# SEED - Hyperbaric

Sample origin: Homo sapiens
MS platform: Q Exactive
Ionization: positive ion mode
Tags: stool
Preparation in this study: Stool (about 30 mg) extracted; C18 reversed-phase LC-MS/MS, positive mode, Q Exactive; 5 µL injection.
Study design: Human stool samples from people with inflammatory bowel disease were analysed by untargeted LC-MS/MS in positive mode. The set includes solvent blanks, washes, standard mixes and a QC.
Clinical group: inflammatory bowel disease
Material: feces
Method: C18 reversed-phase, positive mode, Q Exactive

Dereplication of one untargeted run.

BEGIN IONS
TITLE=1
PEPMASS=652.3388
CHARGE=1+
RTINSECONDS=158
86.0964 37
87.0441 72 C4H7O2+
89.0598 999 C4H9O2+
131.0703 33
133.0860 674 C6H13O3+
177.1123 191 C8H17O4+
447.3472 31
459.2807 161 C20H43O11+
END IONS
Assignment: Ion C26H54NO17+, likely [M+NH4]+ of C26H50O17; structure open. Likely class: Organooxygen compounds. Estimated probability 0.97.
Structure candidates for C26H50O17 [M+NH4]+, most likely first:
  O=C(O)C1OC(OCCOCCOCCOCCOCCOCCOCCOCCOCCOCCO)C(O)C(O)C1O (in silico): 15%
  not listed: 85%

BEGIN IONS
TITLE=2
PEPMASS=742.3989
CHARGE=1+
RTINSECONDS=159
70.0654 999 C4H8N+
72.0811 473 C4H10N+
74.0603 41 C3H8NO+
84.0811 47 C5H10N+
86.0966 262 C5H12N+
90.9818 41 C2FO3+
98.0599 70 C5H8NO+
126.0550 193 C6H8NO2+
130.0863 52 C6H12NO2+
155.0823 43
167.1179 51 C9H15N2O+
169.1336 486 C9H17N2O+
185.0919 64 C8H13N2O3+
185.1642 41 C10H21N2O+
188.1426 44 C13H18N+
195.1128 85 C10H15N2O2+
197.1286 387 C10H17N2O2+
247.1290 87 C16H17F2+
266.1856 63
282.1454 52 C14H16N7+
294.1800 467
295.2619 39
310.2117 38
406.8015 36
407.2660 56 C22H31N8+
540.3030 829
541.3035 40
563.6177 45
END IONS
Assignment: Formula C40H49F2N9O3 ([M+H]+), rings plus double bonds: 20. No structure assigned.

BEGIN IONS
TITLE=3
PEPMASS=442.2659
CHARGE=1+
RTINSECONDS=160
70.0654 209 C4H8N+
72.0811 999 C4H10N+
86.0965 533 C5H12N+
87.0441 37
89.0597 39
103.0390 338 C4H7O3+
103.0753 34
116.0706 262 C5H10NO2+
169.0972 75 C8H13N2O2+
186.1237 84 C8H16N3O2+
201.1234 36
214.1188 625 C9H16N3O3+
215.1214 30
215.1395 196 C10H19N2O3+
229.1547 132 C11H21N2O3+
299.2072 116 C14H27N4O3+
327.2026 99 C15H27N4O4+
END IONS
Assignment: Ion C20H36N5O6+, likely [M+H]+ of C20H35N5O6; structure open. Estimated probability 0.98.

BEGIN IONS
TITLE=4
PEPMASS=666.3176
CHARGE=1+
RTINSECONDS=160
59.0497 44 C3H7O+
70.0654 79
84.0811 42
86.0967 105
87.0442 266 C4H7O2+
89.0598 771 C4H9O2+
103.0390 999 C4H7O3+
103.0753 34
129.1024 70
131.0706 111 C6H11O3+
133.0860 565 C6H13O3+
136.0760 51
147.0654 123 C6H11O4+
157.0973 35
175.0969 39
177.1121 178 C8H17O4+
207.1233 35
235.1174 46 C10H19O6+
272.1246 39
401.2550 43
447.3480 39
473.2600 99 C20H41O12+
END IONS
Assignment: Ion C26H52NO18+, likely [M+NH4]+ of C26H48O18; structure open. Likely class: Organooxygen compounds. Estimated probability 0.94.
Structure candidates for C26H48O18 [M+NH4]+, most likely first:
  O=C(COCCOCCOCCOCCOCCOCCOCCOCCOCCO)OC1OC(C(=O)O)C(O)C(O)C1O (in silico): 9%
  O=C(O)COCCOCCOCCOCCOCCOCCOCCOCCOCCOC1OC(C(=O)O)C(O)C(O)C1O (in silico): 4%
  not listed: 87%

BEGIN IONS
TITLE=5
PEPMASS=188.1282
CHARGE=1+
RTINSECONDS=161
57.0340 62 C3H5O+
86.0965 999 C5H12N+
132.1019 205 C6H14NO2+ (C3H4O lost)
142.1227 226 C8H16NO+ (CH2O2 lost)
END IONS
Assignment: Ion C9H18NO3+, likely [M+H]+ of C9H17NO3; structure open. Likely class: Carboxylic acids and derivatives. Estimated probability 0.98.
Structure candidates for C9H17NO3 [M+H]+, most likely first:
  4-methyl-2-(propanoylamino)pentanoic acid, CCC(=O)NC(CC(C)C)C(=O)O: 22%
  not listed: 78%

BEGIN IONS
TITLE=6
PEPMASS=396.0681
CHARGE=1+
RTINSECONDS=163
70.0655 117 C4H8N+
72.0811 99 C4H10N+
84.0445 33
84.0809 77 C5H10N+
86.0965 116 C5H12N+
93.0700 34
110.0715 39
120.0808 346 C8H10N+
129.1026 42 C6H13N2O+
135.0553 174 C7H7N2O+
136.0757 76 C8H10NO+
150.0916 62 C9H12NO+
151.0993 107 C9H13NO+•
168.1020 369 C9H14NO2+
182.0636 999 C9H12NOS+
183.0669 51
219.1494 36
283.1310 124 C16H17N3O2+•
316.1113 965 C16H18N3O2S+ (SO3 lost)
317.1142 110
396.0684 259 precursor
END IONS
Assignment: Ion C16H18N3O5S2+, likely [M+H]+ of C16H17N3O5S2; structure open. Estimated probability 0.95.
Structure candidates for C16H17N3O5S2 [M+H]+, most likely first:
  COc1c(C)cnc(CSc2nc3ccc(OS(=O)(=O)O)cc3[nH]2)c1C (in silico): 22%
  not listed: 78%

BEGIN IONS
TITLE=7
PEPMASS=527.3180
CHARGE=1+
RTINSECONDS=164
70.0654 337 C4H8N+
86.0965 463 C5H12N+
141.1022 68 C7H13N2O+
155.1179 95 C8H15N2O+
183.1128 113 C9H15N2O2+
187.1078 818 C8H15N2O3+
188.1113 32
200.1393 999 C9H18N3O2+
201.1429 41
228.1343 638 C10H18N3O3+
229.1371 32
282.1807 35
300.1910 54 C14H26N3O4+
341.2185 215 C16H29N4O4+
END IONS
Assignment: Ion C24H43N6O7+, likely [M+H]+ of C24H42N6O7; structure open. Likely class: Polypeptides. Estimated probability 0.96.

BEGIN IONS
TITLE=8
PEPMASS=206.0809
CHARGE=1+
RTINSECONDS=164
118.0651 937 C8H8N+ (*c1c[nH]c2ccccc12)
119.0687 32
121.0522 39
130.0652 667 C9H8N+ indolylmethyl (quinolinium)
131.0726 40
132.0809 190 C9H10N+ (*Cc1c[nH]c2ccccc12)
139.0630 39
144.0809 184 C10H10N+ (CH2O3 lost)
146.0601 726 C9H8NO+ (C2H4O2 lost)
147.0638 31
160.0758 979 C10H10NO+ (CH2O2 lost)
161.0793 46
170.0601 394 C11H8NO+ (2 H2O lost)
188.0707 999 C11H10NO2+ (H2O lost)
189.0739 54
206.0813 527 precursor
END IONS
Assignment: [M+H]+, C11H11NO3, c12ccccc1[nH]cc2CC(O)C(=O)O, Indolelactic acid [level 2]. Compound class: Organoheterocyclic compounds > Indoles and derivatives.
